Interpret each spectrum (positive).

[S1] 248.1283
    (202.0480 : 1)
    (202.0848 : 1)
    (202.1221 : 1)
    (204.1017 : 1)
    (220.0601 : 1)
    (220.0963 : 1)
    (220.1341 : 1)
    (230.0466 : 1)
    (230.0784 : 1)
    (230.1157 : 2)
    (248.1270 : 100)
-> The ion is C14H18NO3+. Confidence 0.99. RT = 1.2 min.
Peak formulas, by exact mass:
248.1270 C14H18NO3+ (precursor)
230.1157 C14H16NO2+ (H2O lost)
220.0963 C12H14NO3+ (C2H4 lost)
204.1017 C12H14NO2+ (C2H4O lost)
202.1221 C13H16NO+ (CH2O2 lost)
202.0848 C12H12NO2+ (C2H6O lost)

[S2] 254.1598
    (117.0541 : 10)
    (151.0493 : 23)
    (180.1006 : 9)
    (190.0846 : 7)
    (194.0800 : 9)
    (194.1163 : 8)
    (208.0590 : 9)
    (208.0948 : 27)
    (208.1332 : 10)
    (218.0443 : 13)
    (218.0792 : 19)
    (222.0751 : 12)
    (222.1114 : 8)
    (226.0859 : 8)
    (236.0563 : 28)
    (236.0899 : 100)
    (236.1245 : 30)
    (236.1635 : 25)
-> Not annotated. RT = 1.7 min

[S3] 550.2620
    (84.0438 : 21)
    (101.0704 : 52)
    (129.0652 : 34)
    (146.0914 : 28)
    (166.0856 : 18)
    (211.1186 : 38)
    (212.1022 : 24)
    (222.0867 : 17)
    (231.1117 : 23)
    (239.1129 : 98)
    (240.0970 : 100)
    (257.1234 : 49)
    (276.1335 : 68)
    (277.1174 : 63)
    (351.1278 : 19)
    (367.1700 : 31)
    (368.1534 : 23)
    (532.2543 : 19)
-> Likely formula C24H35N7O8 ([M+H]+, ion C24H36N7O8+). Likely class: Polypeptides. Confidence 1.00. RT = 2.4 min.
Ranked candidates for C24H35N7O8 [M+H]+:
NC(=O)CCC(N)C(=O)NC(CCC(N)=O)C(=O)NC(CCC(N)=O)C(=O)NC(Cc1ccccc1)C(=O)O (in silico): 0.17
CC(NC(=O)CN)C(=O)NC(CCC(N)=O)C(=O)NC(CCC(N)=O)C(=O)NC(Cc1ccccc1)C(=O)O (in silico): 0.03
not listed: 0.80
Peak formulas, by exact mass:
367.1700 C15H23N6O5+ (C9H13NO3 lost)
351.1278 C15H19N4O6+ (C9H17N3O2 lost)
276.1335 C14H18N3O3+
257.1234 C10H17N4O4+
240.0970 C10H14N3O4+
239.1129 C10H15N4O3+
231.1117 C13H15N2O2+
222.0867 C10H12N3O3+
212.1022 C9H14N3O3+
211.1186 C9H15N4O2+
166.0856 C9H12NO2+
146.0914 C5H12N3O2+
129.0652 C5H9N2O2+
101.0704 C4H9N2O+
84.0438 C4H6NO+

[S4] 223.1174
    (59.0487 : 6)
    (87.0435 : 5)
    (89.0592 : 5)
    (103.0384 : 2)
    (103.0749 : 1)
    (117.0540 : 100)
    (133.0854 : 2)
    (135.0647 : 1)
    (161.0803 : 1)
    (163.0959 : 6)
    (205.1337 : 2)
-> The ion is C9H19O6+. Likely class: Carboxylic acids and derivatives. Confidence 1.00. RT = 2.6 min.
Peak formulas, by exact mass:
163.0959 C7H15O4+ (C2H4O2 lost)
117.0540 C5H9O3+ (C4H10O3 lost)
89.0592 C4H9O2+ (C5H10O4 lost)
87.0435 C4H7O2+ (C5H12O4 lost)
59.0487 C3H7O+ (C6H12O5 lost)

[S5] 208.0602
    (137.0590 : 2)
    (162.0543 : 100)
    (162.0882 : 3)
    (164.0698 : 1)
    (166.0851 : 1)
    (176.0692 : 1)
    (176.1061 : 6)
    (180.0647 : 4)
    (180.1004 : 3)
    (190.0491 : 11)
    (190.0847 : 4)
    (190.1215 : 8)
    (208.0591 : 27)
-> Likely formula C10H9NO4 ([M+H]+, ion C10H10NO4+). Confidence 0.93. RT = 2.7 min.
Ranked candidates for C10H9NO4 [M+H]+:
2-(6-hydroxy-2-oxo-1,3-dihydroindol-3-yl)acetic acid, O=C(O)CC1C(=O)Nc2cc(O)ccc21: 0.08
2-(7-hydroxy-2-oxo-1,3-dihydroindol-3-yl)acetic acid, O=C(O)CC1C(=O)Nc2c(O)cccc21: 0.07
2-(5-hydroxy-2-oxo-1,3-dihydroindol-3-yl)acetic acid, O=C(O)CC1C(=O)Nc2ccc(O)cc21 (in silico): 0.05
not listed: 0.80
Peak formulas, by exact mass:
208.0591 C10H10NO4+ (precursor)
190.0491 C10H8NO3+ (H2O lost)
180.0647 C9H10NO3+ (CO lost)
162.0543 C9H8NO2+ (CH2O2 lost)

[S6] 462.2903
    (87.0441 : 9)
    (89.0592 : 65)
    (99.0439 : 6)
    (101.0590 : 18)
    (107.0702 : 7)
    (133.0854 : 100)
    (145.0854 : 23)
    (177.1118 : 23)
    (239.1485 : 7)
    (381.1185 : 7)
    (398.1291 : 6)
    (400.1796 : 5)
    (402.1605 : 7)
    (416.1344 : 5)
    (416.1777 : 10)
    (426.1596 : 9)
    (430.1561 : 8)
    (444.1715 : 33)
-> Likely formula C19H40O11 ([M+NH4]+, ion C19H44NO11+). Likely class: Glycerolipids. Confidence 0.92. RT = 3.3 min.
Ranked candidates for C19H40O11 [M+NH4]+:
OCCOCCOCCOCCOCC(O)COCCOCCOCCOCCO (in silico): 0.06
OCCOCCOCCOCCOCCOCC(O)COCCOCCOCCO (in silico): 0.05
not listed: 0.89
Peak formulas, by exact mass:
239.1485 C10H23O6+
177.1118 C8H17O4+
145.0854 C7H13O3+
133.0854 C6H13O3+
107.0702 C4H11O3+
101.0590 C5H9O2+
99.0439 C5H7O2+
89.0592 C4H9O2+
87.0441 C4H7O2+

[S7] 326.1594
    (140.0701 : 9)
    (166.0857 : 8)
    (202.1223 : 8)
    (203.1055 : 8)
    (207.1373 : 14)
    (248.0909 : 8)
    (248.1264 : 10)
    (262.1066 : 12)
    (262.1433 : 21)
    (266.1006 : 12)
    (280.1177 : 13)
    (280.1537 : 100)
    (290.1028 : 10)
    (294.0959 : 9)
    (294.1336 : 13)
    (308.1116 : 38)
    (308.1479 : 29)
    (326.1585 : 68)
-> Likely formula C16H23NO6 ([M+H]+, ion C16H24NO6+). Likely class: Carboxylic acids and derivatives. Confidence 0.93. RT = 3.6 min.
Ranked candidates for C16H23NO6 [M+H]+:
COC(=O)CC1C(C(C)=CC=CC(C)C(=O)O)CNC1C(=O)O (in silico): 0.09
CC(=CC=CC(C)(C)C(=O)O)C1CNC(C(=O)O)C1CC(=O)O: 0.06
COC(=O)C(C)C=CC=C(C)C1CNC(C(=O)O)C1CC(=O)O (in silico): 0.03
not listed: 0.82
Peak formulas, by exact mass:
326.1585 C16H24NO6+ (precursor)
308.1479 C16H22NO5+ (H2O lost)
280.1537 C15H22NO4+ (CH2O2 lost)
266.1006 C13H16NO5+ (C3H8O lost)
262.1433 C15H20NO3+ (CH2O2 + H2O lost)
262.1066 C14H16NO4+ (C2H8O2 lost)
248.1264 C14H18NO3+ (C2H6O3 lost)
248.0909 C13H14NO4+ (C3H10O2 lost)
207.1373 C13H19O2+ (C3H5NO4 lost)
203.1055 C13H15O2+ (C3H9NO4 lost)
202.1223 C13H16NO+ (C3H8O5 lost)
166.0857 C9H12NO2+ (C7H12O4 lost)
140.0701 C7H10NO2+ (C9H14O4 lost)

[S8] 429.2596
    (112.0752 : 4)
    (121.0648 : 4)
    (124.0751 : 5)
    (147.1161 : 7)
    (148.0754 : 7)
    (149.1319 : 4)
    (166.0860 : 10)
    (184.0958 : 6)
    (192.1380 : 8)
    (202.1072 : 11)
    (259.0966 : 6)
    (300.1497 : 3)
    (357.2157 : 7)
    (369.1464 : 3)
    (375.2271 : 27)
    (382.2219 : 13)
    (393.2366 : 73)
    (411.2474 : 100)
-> Likely formula C21H36N2O7 ([M+H]+, ion C21H37N2O7+). Confidence 0.93. RT = 3.6 min.
Peak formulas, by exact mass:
411.2474 C21H35N2O6+ (H2O lost)
393.2366 C21H33N2O5+ (2 H2O lost)
375.2271 C21H31N2O4+ (3 H2O lost)
357.2157 C21H29N2O3+ (H8O4 lost)
202.1072 C9H16NO4+
192.1380 C12H18NO+
184.0958 C9H14NO3+
166.0860 C9H12NO2+
148.0754 C9H10NO+
147.1161 C11H15+
124.0751 C7H10NO+
112.0752 C6H10NO+

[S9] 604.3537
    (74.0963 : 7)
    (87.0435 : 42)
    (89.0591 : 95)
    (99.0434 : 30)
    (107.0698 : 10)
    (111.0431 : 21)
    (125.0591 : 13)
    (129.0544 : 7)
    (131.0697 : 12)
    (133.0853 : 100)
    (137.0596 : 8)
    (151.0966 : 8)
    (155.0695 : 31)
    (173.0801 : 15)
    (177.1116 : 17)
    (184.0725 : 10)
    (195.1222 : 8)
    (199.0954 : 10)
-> Likely formula C26H50O14 ([M+NH4]+, ion C26H54NO14+). Confidence 0.94. RT = 4.0 min.
Peak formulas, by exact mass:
199.0954 C10H15O4+
195.1222 C8H19O5+
177.1116 C8H17O4+
173.0801 C8H13O4+
155.0695 C8H11O3+
151.0966 C6H15O4+
137.0596 C8H9O2+
133.0853 C6H13O3+
131.0697 C6H11O3+
129.0544 C6H9O3+
125.0591 C7H9O2+
111.0431 C6H7O2+
107.0698 C4H11O3+
99.0434 C5H7O2+
89.0591 C4H9O2+
87.0435 C4H7O2+

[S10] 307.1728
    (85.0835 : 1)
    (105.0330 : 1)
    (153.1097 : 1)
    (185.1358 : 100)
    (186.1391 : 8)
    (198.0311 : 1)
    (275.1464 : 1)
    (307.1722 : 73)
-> No annotation. RT = 4.2 min

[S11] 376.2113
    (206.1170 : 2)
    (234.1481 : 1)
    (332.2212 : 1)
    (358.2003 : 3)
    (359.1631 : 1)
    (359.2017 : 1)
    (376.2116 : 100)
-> Likely formula C21H29NO5 ([M+H]+, ion C21H30NO5+). Confidence 0.77. RT = 4.3 min.
Ranked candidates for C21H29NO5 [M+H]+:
CCC1C2C(CCCN3C(C4CCC(=O)O4)CCC23)OC12C=C(C)C(=O)O2: 0.46
not listed: 0.54
Peak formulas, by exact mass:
376.2116 C21H30NO5+ (precursor)
358.2003 C21H28NO4+ (H2O lost)
332.2212 C20H30NO3+ (CO2 lost)
234.1481 C14H20NO2+ (C7H10O3 lost)
206.1170 C12H16NO2+ (C9H14O3 lost)

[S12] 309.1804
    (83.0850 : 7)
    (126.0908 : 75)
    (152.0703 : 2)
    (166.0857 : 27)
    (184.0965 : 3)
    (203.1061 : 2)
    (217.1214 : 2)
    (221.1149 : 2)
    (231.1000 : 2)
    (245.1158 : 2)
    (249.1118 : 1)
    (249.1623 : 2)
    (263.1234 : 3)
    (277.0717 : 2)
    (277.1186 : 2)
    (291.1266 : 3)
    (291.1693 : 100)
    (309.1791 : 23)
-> The ion is C16H25N2O4+. Confidence 0.96. RT = 4.3 min.
Peak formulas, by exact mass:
309.1791 C16H25N2O4+ (precursor)
291.1693 C16H23N2O3+ (H2O lost)
166.0857 C9H12NO2+ (C7H13NO2 lost)
126.0908 C7H12NO+ (C9H13NO3 lost)
83.0850 C6H11+

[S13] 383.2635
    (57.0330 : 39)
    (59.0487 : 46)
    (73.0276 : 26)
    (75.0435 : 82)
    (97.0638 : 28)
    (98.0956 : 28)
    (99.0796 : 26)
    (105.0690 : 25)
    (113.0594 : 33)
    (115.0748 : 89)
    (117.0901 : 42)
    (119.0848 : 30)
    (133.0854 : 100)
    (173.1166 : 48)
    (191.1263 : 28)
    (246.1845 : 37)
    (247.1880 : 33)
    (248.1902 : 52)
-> Likely formula C18H38O8 ([M+H]+, ion C18H39O8+). Confidence 0.92. RT = 4.7 min.
Peak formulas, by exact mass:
191.1263 C9H19O4+ (C9H20O4 lost)
173.1166 C9H17O3+
133.0854 C6H13O3+
119.0848 C9H11+
117.0901 C6H13O2+
115.0748 C6H11O2+
113.0594 C6H9O2+
105.0690 C8H9+
99.0796 C6H11O+
97.0638 C6H9O+
75.0435 C3H7O2+
73.0276 C3H5O2+
59.0487 C3H7O+
57.0330 C3H5O+

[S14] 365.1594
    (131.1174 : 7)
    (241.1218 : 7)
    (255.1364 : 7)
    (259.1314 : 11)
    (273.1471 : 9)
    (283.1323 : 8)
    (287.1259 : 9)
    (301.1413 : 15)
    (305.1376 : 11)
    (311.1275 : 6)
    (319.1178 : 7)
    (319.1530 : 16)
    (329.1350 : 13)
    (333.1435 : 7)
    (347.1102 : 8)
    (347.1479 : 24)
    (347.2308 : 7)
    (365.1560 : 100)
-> Likely formula C19H24O7 ([M+H]+, ion C19H25O7+). Confidence 0.95. RT = 4.8 min.
Peak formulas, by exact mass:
365.1560 C19H25O7+ (precursor)
347.1479 C19H23O6+ (H2O lost)
319.1530 C18H23O5+ (CH2O2 lost)
305.1376 C17H21O5+ (C2H4O2 lost)
301.1413 C18H21O4+ (CH2O2 + H2O lost)
287.1259 C17H19O4+ (C2H6O3 lost)
283.1323 C18H19O3+ (CH6O4 lost)
273.1471 C17H21O3+ (C2H4O4 lost)
259.1314 C16H19O3+ (C3H6O4 lost)
255.1364 C17H19O2+ (C2H6O5 lost)
241.1218 C16H17O2+ (C3H8O5 lost)

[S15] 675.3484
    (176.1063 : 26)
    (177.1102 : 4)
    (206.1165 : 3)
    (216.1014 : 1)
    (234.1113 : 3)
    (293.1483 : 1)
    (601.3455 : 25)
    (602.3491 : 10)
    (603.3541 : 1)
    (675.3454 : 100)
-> Unknown. RT = 4.9 min

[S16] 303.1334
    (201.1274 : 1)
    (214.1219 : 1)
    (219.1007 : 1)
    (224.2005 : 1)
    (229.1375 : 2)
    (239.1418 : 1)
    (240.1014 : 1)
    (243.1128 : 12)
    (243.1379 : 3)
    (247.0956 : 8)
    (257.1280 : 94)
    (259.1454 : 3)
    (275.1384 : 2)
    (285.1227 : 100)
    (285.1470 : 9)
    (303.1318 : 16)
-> Likely formula C16H18N2O4 ([M+H]+, ion C16H19N2O4+). Confidence 0.88. RT = 5.2 min.
Ranked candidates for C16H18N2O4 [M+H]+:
C=CC1=C(C)C(=CC2=C(C)C(CCC(=O)O)C(=O)N2)NC1=O: 0.08
CCC1=C(C)C(=O)NC1=CC1=NC(=O)C(CCC(=O)O)=C1C (in silico): 0.03
not listed: 0.89
Peak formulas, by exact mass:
303.1318 C16H19N2O4+ (precursor)
285.1227 C16H17N2O3+ (H2O lost)
257.1280 C15H17N2O2+ (CH2O2 lost)
247.0956 C14H15O4+ (C2H4N2 lost)

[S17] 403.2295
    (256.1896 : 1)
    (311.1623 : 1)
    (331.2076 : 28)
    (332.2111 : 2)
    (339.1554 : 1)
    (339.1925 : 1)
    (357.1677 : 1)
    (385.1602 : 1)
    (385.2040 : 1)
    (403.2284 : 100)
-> Likely formula C18H36O8 ([M+Na]+, ion C18H36NaO8+). Likely class: Carboxylic acids and derivatives. Confidence 0.98. RT = 5.8 min.
Ranked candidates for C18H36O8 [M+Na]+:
CCC(C)COCCOCCOCCOCCOCCOCCC(=O)O: 0.27
CCCCCOCCOCCOCCOCCOCCOCCC(=O)O: 0.22
CC(O)COC(C)COC(C)COC(C)COC(C)COCCC(=O)O: 0.05
not listed: 0.46
Peak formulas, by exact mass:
403.2284 C18H36NaO8+ (precursor)
331.2076 C15H32NaO6+ (C3H4O2 lost)

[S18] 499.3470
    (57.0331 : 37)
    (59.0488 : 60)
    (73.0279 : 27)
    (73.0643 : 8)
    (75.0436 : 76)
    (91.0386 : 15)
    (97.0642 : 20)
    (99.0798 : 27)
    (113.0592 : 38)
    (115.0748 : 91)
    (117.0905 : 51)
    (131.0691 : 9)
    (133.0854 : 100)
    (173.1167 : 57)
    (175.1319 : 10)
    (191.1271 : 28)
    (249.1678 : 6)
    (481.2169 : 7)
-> Likely formula C24H50O10 ([M+H]+, ion C24H51O10+). Confidence 0.91. RT = 5.9 min.
Peak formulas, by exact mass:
249.1678 C12H25O5+
191.1271 C9H19O4+
175.1319 C9H19O3+
173.1167 C9H17O3+
133.0854 C6H13O3+
131.0691 C6H11O3+
117.0905 C6H13O2+
115.0748 C6H11O2+
113.0592 C6H9O2+
99.0798 C6H11O+
97.0642 C6H9O+
91.0386 C3H7O3+
75.0436 C3H7O2+
73.0643 C4H9O+
73.0279 C3H5O2+
59.0488 C3H7O+
57.0331 C3H5O+

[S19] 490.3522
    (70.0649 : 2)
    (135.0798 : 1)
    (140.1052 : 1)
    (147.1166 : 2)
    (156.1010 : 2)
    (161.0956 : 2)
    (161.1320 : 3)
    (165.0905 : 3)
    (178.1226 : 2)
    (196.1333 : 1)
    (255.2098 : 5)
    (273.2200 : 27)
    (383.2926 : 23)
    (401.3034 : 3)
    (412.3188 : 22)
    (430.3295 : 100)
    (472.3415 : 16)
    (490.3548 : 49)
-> The ion is C29H48NO5+. Likely class: Steroids and steroid derivatives. Confidence 0.99. RT = 6.4 min.
Peak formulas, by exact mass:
490.3548 C29H48NO5+ (precursor)
430.3295 C27H44NO3+ (C2H4O2 lost)
412.3188 C27H42NO2+ (C2H6O3 lost)
383.2926 C26H39O2+ (C3H9NO3 lost)
273.2200 C19H29O+
255.2098 C19H27+

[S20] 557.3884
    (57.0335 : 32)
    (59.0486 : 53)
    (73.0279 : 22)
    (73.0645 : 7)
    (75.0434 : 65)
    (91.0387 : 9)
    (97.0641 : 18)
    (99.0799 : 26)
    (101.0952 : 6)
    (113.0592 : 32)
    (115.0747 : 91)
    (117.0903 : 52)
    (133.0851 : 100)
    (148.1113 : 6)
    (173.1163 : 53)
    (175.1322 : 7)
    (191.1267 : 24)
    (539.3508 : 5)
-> Likely formula C27H56O11 ([M+H]+, ion C27H57O11+). Confidence 0.95. RT = 6.5 min.
Peak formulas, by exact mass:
191.1267 C9H19O4+
175.1322 C9H19O3+
173.1163 C9H17O3+
133.0851 C6H13O3+
117.0903 C6H13O2+
115.0747 C6H11O2+
113.0592 C6H9O2+
101.0952 C6H13O+
99.0799 C6H11O+
97.0641 C6H9O+
91.0387 C3H7O3+
75.0434 C3H7O2+
73.0645 C4H9O+
73.0279 C3H5O2+
59.0486 C3H7O+
57.0335 C3H5O+

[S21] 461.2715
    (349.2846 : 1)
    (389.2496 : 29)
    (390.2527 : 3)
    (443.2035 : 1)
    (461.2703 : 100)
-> Likely formula C21H42O9 ([M+Na]+, ion C21H42NaO9+). Confidence 0.97. RT = 6.5 min.
Ranked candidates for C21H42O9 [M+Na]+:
CCCCCCOCCOCCOCCOCCOCCOCCOCCC(=O)O: 0.45
not listed: 0.55
Peak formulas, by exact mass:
461.2703 C21H42NaO9+ (precursor)
389.2496 C18H38NaO7+ (C3H4O2 lost)

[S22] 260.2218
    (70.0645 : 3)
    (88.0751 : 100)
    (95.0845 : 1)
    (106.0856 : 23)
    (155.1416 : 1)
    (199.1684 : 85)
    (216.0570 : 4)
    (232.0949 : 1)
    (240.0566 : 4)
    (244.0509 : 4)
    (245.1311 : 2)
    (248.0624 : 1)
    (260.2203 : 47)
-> Likely formula C14H29NO3 ([M+H]+, ion C14H30NO3+). Likely class: Fatty Acyls. Confidence 1.00. RT = 6.6 min.
Ranked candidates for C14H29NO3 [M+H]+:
N,N-bis(2-hydroxyethyl)decanamide, CCCCCCCCCC(=O)N(CCO)CCO: 0.30
2-(2-hydroxyethylamino)ethyl decanoate, CCCCCCCCCC(=O)OCCNCCO: 0.09
not listed: 0.61
Peak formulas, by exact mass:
260.2203 C14H30NO3+ (precursor)
199.1684 C12H23O2+ (C2H7NO lost)
106.0856 C4H12NO2+ (C10H18O lost)
88.0751 C4H10NO+ (C10H20O2 lost)

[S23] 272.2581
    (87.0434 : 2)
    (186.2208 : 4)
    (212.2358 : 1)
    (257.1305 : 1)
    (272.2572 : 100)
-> The ion is C16H34NO2+. Confidence 0.99. RT = 6.7 min.
Peak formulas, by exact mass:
272.2572 C16H34NO2+ (precursor)
212.2358 C14H30N+ (C2H4O2 lost)
186.2208 C12H28N+ (C4H6O2 lost)
87.0434 C4H7O2+ (C12H27N lost)

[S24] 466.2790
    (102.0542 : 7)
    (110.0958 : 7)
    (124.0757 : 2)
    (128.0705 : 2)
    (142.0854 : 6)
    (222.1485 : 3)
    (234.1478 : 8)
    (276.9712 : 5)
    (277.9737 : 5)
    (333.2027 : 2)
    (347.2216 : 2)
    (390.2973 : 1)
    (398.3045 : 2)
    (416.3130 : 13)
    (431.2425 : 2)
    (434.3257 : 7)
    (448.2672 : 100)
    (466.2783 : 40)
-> Ion formula probably C25H40NO7+. Confidence 0.70. RT = 6.7 min.
Peak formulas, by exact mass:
466.2783 C25H40NO7+ (precursor)
448.2672 C25H38NO6+ (H2O lost)
234.1478 C14H20NO2+
142.0854 C7H12NO2+
110.0958 C7H12N+
102.0542 C4H8NO2+

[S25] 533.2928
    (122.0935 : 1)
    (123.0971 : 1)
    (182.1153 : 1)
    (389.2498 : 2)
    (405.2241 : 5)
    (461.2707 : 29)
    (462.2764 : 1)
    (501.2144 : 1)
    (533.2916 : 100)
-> Likely formula C24H46O11 ([M+Na]+, ion C24H46NaO11+). Confidence 0.96. RT = 7.1 min.
Ranked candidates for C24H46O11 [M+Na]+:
CCCCCCC(=O)OCCOCCOCCOCCOCCOCCOCCOCCC(=O)O: 0.11
not listed: 0.89
Peak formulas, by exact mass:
533.2916 C24H46NaO11+ (precursor)
461.2707 C21H42NaO9+ (C3H4O2 lost)
389.2498 C18H38NaO7+ (C6H8O4 lost)

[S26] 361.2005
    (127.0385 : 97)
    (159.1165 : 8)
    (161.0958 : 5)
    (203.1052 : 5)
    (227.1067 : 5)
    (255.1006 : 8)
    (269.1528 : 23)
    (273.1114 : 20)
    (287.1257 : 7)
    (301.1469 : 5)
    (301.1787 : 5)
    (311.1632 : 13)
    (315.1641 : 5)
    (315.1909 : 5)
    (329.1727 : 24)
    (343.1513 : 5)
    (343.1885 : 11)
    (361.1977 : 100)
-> The ion is C21H29O5+. Confidence 0.99. RT = 7.5 min.
Peak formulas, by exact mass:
361.1977 C21H29O5+ (precursor)
343.1885 C21H27O4+ (H2O lost)
329.1727 C20H25O4+ (CH4O lost)
311.1632 C20H23O3+ (CH6O2 lost)
301.1787 C19H25O3+ (C2H4O2 lost)
287.1257 C17H19O4+ (C4H10O lost)
273.1114 C16H17O4+ (C5H12O lost)
269.1528 C18H21O2+ (C3H8O3 lost)
203.1052 C13H15O2+ (C8H14O3 lost)
161.0958 C11H13O+
159.1165 C12H15+
127.0385 C6H7O3+

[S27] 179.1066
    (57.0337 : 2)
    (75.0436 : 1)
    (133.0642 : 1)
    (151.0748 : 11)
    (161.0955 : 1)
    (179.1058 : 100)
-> The ion is C11H15O2+. Confidence 1.00. RT = 7.9 min.
Peak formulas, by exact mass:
179.1058 C11H15O2+ (precursor)
161.0955 C11H13O+ (H2O lost)
151.0748 C9H11O2+ (C2H4 lost)
133.0642 C9H9O+ (C2H6O lost)
75.0436 C3H7O2+ (C8H8 lost)
57.0337 C3H5O+ (C8H10O lost)

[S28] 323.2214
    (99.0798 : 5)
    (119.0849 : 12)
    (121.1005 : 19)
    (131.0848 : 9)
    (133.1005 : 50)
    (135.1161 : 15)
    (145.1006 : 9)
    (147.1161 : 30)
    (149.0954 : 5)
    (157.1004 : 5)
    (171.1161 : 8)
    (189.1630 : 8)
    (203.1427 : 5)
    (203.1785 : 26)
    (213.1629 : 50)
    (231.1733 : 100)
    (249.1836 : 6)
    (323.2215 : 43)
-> The ion is C19H31O4+. Confidence 1.00. RT = 8.2 min.
Peak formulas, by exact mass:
323.2215 C19H31O4+ (precursor)
249.1836 C16H25O2+ (C3H6O2 lost)
231.1733 C16H23O+ (C3H8O3 lost)
213.1629 C16H21+ (C3H10O4 lost)
203.1785 C15H23+ (C4H8O4 lost)
203.1427 C14H19O+ (C5H12O3 lost)
189.1630 C14H21+ (C5H10O4 lost)
171.1161 C13H15+ (C6H16O4 lost)
157.1004 C12H13+ (C7H18O4 lost)
149.0954 C10H13O+ (C9H18O3 lost)
147.1161 C11H15+ (C8H16O4 lost)
145.1006 C11H13+ (C8H18O4 lost)
135.1161 C10H15+ (C9H16O4 lost)
133.1005 C10H13+ (C9H18O4 lost)
131.0848 C10H11+ (C9H20O4 lost)
121.1005 C9H13+
119.0849 C9H11+
99.0798 C6H11O+

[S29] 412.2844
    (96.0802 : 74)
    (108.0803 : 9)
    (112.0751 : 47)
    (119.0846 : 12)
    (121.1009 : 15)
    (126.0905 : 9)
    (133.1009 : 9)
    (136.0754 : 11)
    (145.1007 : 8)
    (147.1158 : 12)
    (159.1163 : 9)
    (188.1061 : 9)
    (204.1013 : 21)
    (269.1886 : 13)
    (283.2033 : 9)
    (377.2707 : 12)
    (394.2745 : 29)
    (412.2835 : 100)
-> The ion is C26H38NO3+. Confidence 0.99. RT = 8.2 min.
Peak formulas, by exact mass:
412.2835 C26H38NO3+ (precursor)
377.2707 C26H35NO+•
283.2033 C20H27O+ (C6H11NO2 lost)
269.1886 C19H25O+ (C7H13NO2 lost)
204.1013 C12H14NO2+
188.1061 C12H14NO+
159.1163 C12H15+
147.1158 C11H15+
145.1007 C11H13+
136.0754 C8H10NO+
133.1009 C10H13+
126.0905 C7H12NO+
121.1009 C9H13+
119.0846 C9H11+
112.0751 C6H10NO+
108.0803 C7H10N+
96.0802 C6H10N+

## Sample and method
Source given for the study: environmental samples
Acquired on: LTQ Orbitrap Elite
Run details: method: LC-MS/MS positive mode, LTQ Orbitrap Elite; extract: PPL solid-phase extraction; material: seawater or river water; latitude and longitude as deposited: 32.63 N, 117.14 W; setting: surf zone
Dataset: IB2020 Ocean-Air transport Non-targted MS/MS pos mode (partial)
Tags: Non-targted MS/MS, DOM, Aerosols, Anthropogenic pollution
